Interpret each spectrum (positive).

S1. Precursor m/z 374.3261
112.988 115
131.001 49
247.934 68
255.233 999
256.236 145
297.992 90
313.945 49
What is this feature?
Ion formula C21H44NO4+; adduct and structure open. Confidence 0.97. RT = 408 s.
Annotated peaks: 255.233 = C16H31O2+

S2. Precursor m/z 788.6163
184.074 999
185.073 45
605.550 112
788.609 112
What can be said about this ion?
Likely formula C44H86NO8P ([M+H]+, ion C44H87NO8P+). Confidence 0.95. RT = 421 s.
Annotated peaks: 788.609 = C44H87NO8P+ (precursor); 605.550 = C39H73O4+; 184.074 = C5H15NO4P+

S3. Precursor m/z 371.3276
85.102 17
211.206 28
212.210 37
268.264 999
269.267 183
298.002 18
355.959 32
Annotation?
Ion formula C21H43N2O3+; adduct and structure open. Confidence 0.99. RT = 383 s.
Annotated peaks: 268.264 = C17H34NO+

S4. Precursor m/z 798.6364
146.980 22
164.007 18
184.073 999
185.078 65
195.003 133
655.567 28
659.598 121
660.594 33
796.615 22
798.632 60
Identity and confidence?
Likely formula C46H88NO7P ([M+H]+, ion C46H89NO7P+). Class: Glycerophospholipids. Confidence 0.96. RT = 600 s.
Annotated peaks: 798.632 = C46H89NO7P+ (precursor); 659.598 = C43H79O4+; 184.073 = C5H15NO4P+

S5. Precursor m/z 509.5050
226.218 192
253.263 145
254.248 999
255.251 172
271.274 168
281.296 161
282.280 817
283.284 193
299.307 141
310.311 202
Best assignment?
Likely formula C32H64N2O2 ([M+H]+, ion C32H65N2O2+). Class: Fatty Acyls. Confidence 0.94. RT = 677 s.
Structure candidates for C32H64N2O2 [M+H]+, most likely first: N-[2-(tetradecanoylamino)ethyl]hexadecanamide, CCCCCCCCCCCCCCCC(=O)NCCNC(=O)CCCCCCCCCCCCC 0.50; not listed 0.50
Annotated peaks: 310.311 = C20H40NO+; 282.280 = C18H36NO+; 281.296 = C18H37N2+; 271.274 = C16H35N2O+; 254.248 = C16H32NO+

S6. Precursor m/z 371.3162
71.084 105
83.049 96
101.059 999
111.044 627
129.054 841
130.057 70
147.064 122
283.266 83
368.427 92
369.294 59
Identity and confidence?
Neutral formula C22H42O4 ([M+H]+); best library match Di(2-ethylhexyl) adipate, SMILES CCCCC(CC)COC(=O)CCCCC(=O)OCC(CC)CCCC. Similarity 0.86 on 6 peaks. RT = 589 s.
Annotated peaks: 129.054 = C6H9O3+; 111.044 = C6H7O2+; 101.059 = C5H9O2+; 83.049 = C5H7O+

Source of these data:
Instrument: maXis
Sample: a blank or control run
Method: C18 RP-UPLC, Bruker maXis Impact QTOF
Material: food
Extract: ethanol
Study: ONR - Human Diet - QTOF
